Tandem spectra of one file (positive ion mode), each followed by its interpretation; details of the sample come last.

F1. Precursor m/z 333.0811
strong (>30%): 153.0181 [C7H5O4+]
medium (5-30%): 171.0650 [C8H11O4+] 171.0288 [C7H7O5+] 139.0389 [C7H7O3+] 137.0596 [C8H9O2+] 127.0389 [C6H7O3+] 111.0439 [C6H7O2+] 85.0284 [C4H5O2+] 81.0335 [C5H5O+]
weak (<5%): 297.0608 154.0215 125.0235 109.0284 97.0284 93.0334 69.0335
Assignment: Composition C13H17O10+; not identified further. Estimated probability 0.98. Retention 2.0 min.

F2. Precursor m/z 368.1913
strong (>30%): 171.1012 [C9H15O3+] 153.0907 [C9H13O2+] 111.0803 [C7H11O+]
medium (5-30%): 141.0904 [C8H13O2+] 127.0752 [C7H11O2+] 125.0959 [C8H13O+] 107.0853 [C8H11+] 93.0697 [C7H9+]
weak (<5%): 289.1096 287.8924 286.9121 172.1048 155.0348 154.0941 153.0183 135.0800 129.0553 123.0802 113.0598 112.0836 99.0441 97.0281 95.0852 91.0540 85.0646 85.0281 81.0696 55.0545
Assignment: C15H30NO9+; most likely C15H26O9 as [M+NH4]+. No structure assigned. Estimated probability 0.99. Retention 2.1 min.

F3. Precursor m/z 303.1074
strong (>30%): 207.0650 [C11H11O4+] 177.0543 [C10H9O3+] 167.0703 [C9H11O3+] 161.0598 [C10H9O2+] 151.0392 [C8H7O3+] 147.0440 [C9H7O2+] 133.0647 [C9H9O+]
medium (5-30%): 286.2197 193.0856 [C11H13O3+] 192.0422 189.0548 [C11H9O3+] 181.0492 [C9H9O4+] 179.0705 [C10H11O3+] 168.0737 165.0547 [C9H9O3+] 153.0546 [C8H9O3+] 153.0181 [C7H5O4+] 149.0597 [C9H9O2+] 140.0341 139.0390 [C7H7O3+] 137.0595 [C8H9O2+] 123.0440 [C7H7O2+] 121.0646 [C8H9O+] 111.1168 [C8H15+] 109.0285 [C6H5O2+] 96.0442 85.0283 [C4H5O2+] 69.0698 [C5H9+]
Assignment: C13H19O8+; most likely C13H18O8 as [M+H]+. No structure assigned. Estimated probability 0.85. Retention 2.0 min.
Chance of each structure for C13H18O8 [M+H]+: Tachioside, COc1cc(OC2OC(CO)C(O)C(O)C2O)ccc1O (18%); not listed (82%)

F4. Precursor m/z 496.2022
strong (>30%): 171.0649 [C8H11O4+] 153.0179 [C7H5O4+] 85.0282 [C4H5O2+]
medium (5-30%): 297.0605 263.0927 237.0764 [C12H13O5+] 171.0291 [C7H7O5+] 167.0700 [C9H11O3+] 139.0386 [C7H7O3+] 137.0595 [C8H9O2+] 129.0545 [C6H9O3+] 127.0388 [C6H7O3+] 111.0437 [C6H7O2+] 97.0283 [C5H5O2+] 71.0491 [C4H7O+] 69.0334 [C4H5O+]
weak (<5%): 315.0714 223.2191 195.0655 183.0655 181.0498 109.0285 [C6H5O2+] 83.0490 81.0333 57.0337
Assignment: C20H34NO13+; most likely C20H30O13 as [M+NH4]+. No structure assigned. Estimated probability 0.99. Retention 2.0 min.
Chance of each structure for C20H30O13 [M+NH4]+: COc1cc(O)cc(OC)c1OC1OC(COC2OC(C)C(O)C(O)C2O)C(O)C(O)C1O (8%); COc1cc(OC2OC(COC3OC(C)C(O)C(O)C3O)C(O)C(O)C2O)cc(OC)c1O (in silico) (4%); COc1cc(OC2OC(COC3OC(C)C(O)C(O)C3O)C(O)C(O)C2O)cc(O)c1OC (4%); not listed (84%)

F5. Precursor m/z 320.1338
strong (>30%): 141.0545 [C7H9O3+] 109.0283 [C6H5O2+]
medium (5-30%): 203.0704 [C12H11O3+] 177.0549 [C10H9O3+] 167.0704 [C9H11O3+] 161.0595 [C10H9O2+] 153.0183 [C7H5O4+] 149.0596 [C9H9O2+] 127.0391 [C6H7O3+] 97.0282 [C5H5O2+] 85.0283 [C4H5O2+]
weak (<5%): 221.0812 207.0658 195.0654 191.0704 165.0551 157.0502 155.0226 154.0213 153.0543 147.0446 145.0492 142.0582 137.0597 96.0442 83.0490 81.0335 69.0334
Assignment: Composition C13H22NO8+; not identified further. Estimated probability 1.00. Retention 2.0 min.

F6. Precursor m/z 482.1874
strong (>30%): 171.0649 [C8H11O4+] 139.0388 [C7H7O3+]
medium (5-30%): 249.0759 [C13H13O5+] 115.0388 [C5H7O3+] 111.0437 [C6H7O2+] 97.0283 [C5H5O2+] 85.0281 [C4H5O2+] 73.0283 [C3H5O2+] 69.0335 [C4H5O+]
weak (<5%): 267.0843 237.0741 227.0907 217.0500 209.0809 207.0652 195.0649 183.0649 181.0496 177.0544 172.0685 167.0699 163.0391 153.0177 127.0390 [C6H7O3+] 125.0594 109.0281 83.0489 57.0336
Assignment: C19H32NO13+; most likely C19H28O13 as [M+NH4]+. No structure assigned. Likely class: Organooxygen compounds. Estimated probability 0.99. Retention 1.9 min.
Chance of each structure for C19H28O13 [M+NH4]+: COc1cc(OC2OC(COC3OCC(O)C(O)C3O)C(O)C(O)C2O)cc(OC)c1O (in silico) (15%); COc1cc(O)cc(OC)c1OC1OC(COC2OCC(O)C(O)C2O)C(O)C(O)C1O (8%); not listed (77%)

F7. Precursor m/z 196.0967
strong (>30%): 196.0965 [precursor]
medium (5-30%): 178.0858 [C10H12NO2+] 166.0859 [C9H12NO2+] 163.0749 147.0438 [C9H7O2+] 137.0596 [C8H9O2+] 98.9840 96.0442 [C5H6NO+] 81.0334 [C5H5O+]
weak (<5%): 179.0890 179.0699 [C10H11O3+] 177.0906 165.0541 [C9H9O3+] 164.0701 [C9H10NO2+] 163.0387 153.0548 [C8H9O3+] 151.0387 [C8H7O3+] 146.0598 [C9H8NO+] 135.0434 [C8H7O2+] 133.0279 [C8H5O2+] 119.0489 [C8H7O+] 113.9634 109.0283 [C6H5O2+] 107.0491 [C7H7O+] 91.0540 [C7H7+] 89.0596 [C4H9O2+] 82.0365 73.0283 [C3H5O2+]
Assignment: Composition C10H14NO3+; not identified further. Estimated probability 0.99. Retention 2.0 min.

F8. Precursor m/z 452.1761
strong (>30%): 141.0544 [C7H9O3+] 109.0283 [C6H5O2+] 97.0283 [C5H5O2+] 85.0283 [C4H5O2+] 73.0283 [C3H5O2+] 69.0335 [C4H5O+]
medium (5-30%): 237.0751 [C12H13O5+] 219.0646 [C12H11O4+] 207.0647 [C11H11O4+] 177.0544 [C10H9O3+] 165.0544 [C9H9O3+] 153.0542 [C8H9O3+] 127.0388 [C6H7O3+] 115.0389 [C5H7O3+] 81.0334 [C5H5O+] 61.0285 [C2H5O2+] 57.0337 [C3H5O+]
weak (<5%): 193.0487 189.0549 162.0763 153.0182 150.0764 145.0494 [C6H9O4+] 142.0583 132.0654 99.0440 87.0440 [C4H7O2+] 71.0127 [C3H3O2+]
Assignment: C18H30NO12+; most likely C18H26O12 as [M+NH4]+. No structure assigned. Estimated probability 0.98. Retention 2.0 min.
Chance of each structure for C18H26O12 [M+NH4]+: COc1cc(OC2OC(COC3OCC(O)C(O)C3O)C(O)C(O)C2O)ccc1O (30%); Capparoside a, COc1cc(O)ccc1OC1OC(COC2OCC(O)C(O)C2O)C(O)C(O)C1O (11%); not listed (59%)

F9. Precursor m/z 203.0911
strong (>30%): 125.0595 [C7H9O2+] 99.0439 [C5H7O2+] 83.0490 [C5H7O+]
medium (5-30%): 167.0334 157.0492 [C7H9O4+] 153.0175 151.0752 143.0701 [C7H11O3+] 143.0336 [C6H7O4+] 127.0386 [C6H7O3+] 126.0629 115.0752 [C6H11O2+] 115.0392 [C5H7O3+] 113.0596 [C6H9O2+] 111.0438 [C6H7O2+] 97.0642 [C6H9O+] 75.0439 [C3H7O2+] 71.0491 [C4H7O+] 69.0334 [C4H5O+] 59.0493 [C3H7O+]
weak (<5%): 169.0854 141.0544 [C7H9O3+] 139.0387 87.0439 [C4H7O2+] 85.0279 84.0524 79.0540 [C6H7+] 67.0542
Assignment: Composition C9H15O5+; not identified further. Estimated probability 1.00. Retention 1.9 min.

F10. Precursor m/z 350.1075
strong (>30%): 153.0180 [C7H5O4+]
medium (5-30%): 297.0599 [C13H13O8+] 171.0648 [C8H11O4+] 171.0286 [C7H7O5+] 139.0388 [C7H7O3+] 127.0388 [C6H7O3+] 109.0283 [C6H5O2+] 99.0439 [C5H7O2+] 97.0282 [C5H5O2+] 81.0334 [C5H5O+]
weak (<5%): 315.0697 298.0638 225.0762 167.0697 154.0216 111.0440 85.0283 [C4H5O2+] 69.0335
Assignment: Composition C13H20NO10+; not identified further. Likely class: Benzene and substituted derivatives. Estimated probability 0.99. Retention 2.0 min.

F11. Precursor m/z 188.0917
strong (>30%): 170.0808 [C8H12NO3+] 142.0861 [C7H12NO2+] 84.0443 [C4H6NO+]
medium (5-30%): 188.0917 [precursor] 173.0830 172.0601 [C7H10NO4+] 171.0842 153.0908 142.0496 [C6H8NO3+] 141.0545 [C7H9O3+] 129.0547 [C6H9O3+] 127.0387 [C6H7O3+] 124.0757 [C7H10NO+] 123.0802 114.0550 [C5H8NO2+] 111.0803 [C7H11O+] 111.0440 [C6H7O2+] 109.0646 [C7H9O+] 107.0855 102.0368 99.0439 [C5H7O2+] 96.0805 [C6H10N+] 95.0853 [C7H11+] 85.0283 [C4H5O2+] 83.0489 [C5H7O+] 81.0698 [C6H9+] 69.0334 [C4H5O+] 67.0542 [C5H7+]
Assignment: C8H14NO4+; most likely C8H13NO4 as [M+H]+. No structure assigned. Estimated probability 0.83. Retention 1.9 min.

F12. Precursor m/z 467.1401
strong (>30%): 153.0181 [C7H5O4+]
medium (5-30%): 171.0294 [C7H7O5+] 137.0596 [C8H9O2+] 127.0389 [C6H7O3+] 113.0707 97.0284 [C5H5O2+] 85.0283 [C4H5O2+]
weak (<5%): 297.0584 209.0813 [C11H13O4+] 175.9921 167.0707 154.0219 101.0412 81.0333 69.0334
Assignment: C18H27O14+; most likely C18H26O14 as [M+H]+. No structure assigned. Estimated probability 0.96. Retention 1.9 min.
Chance of each structure for C18H26O14 [M+H]+: O=C(OCC1OC(OC(CO)C(O)(CO)CO)C(O)C(O)C1O)c1cc(O)c(O)c(O)c1 (13%); O=C(OCC1OC(OCC(O)C(O)C(O)CO)C(O)C(O)C1O)c1cc(O)c(O)c(O)c1 (in silico) (9%); O=C(OCC1OC(OC(CO)C(O)C(O)CO)C(O)C(O)C1O)c1cc(O)c(O)c(O)c1 (in silico) (3%); not listed (75%)

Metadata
The study covers: Bacteria, Fungi
Instrument: Q Exactive Plus
Method: reverse phase LC-MS/MS, Q Exactive Plus
Material: wood shavings extract
Project: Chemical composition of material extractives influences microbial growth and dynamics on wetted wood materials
Tags: metabolomics, built environment, wood
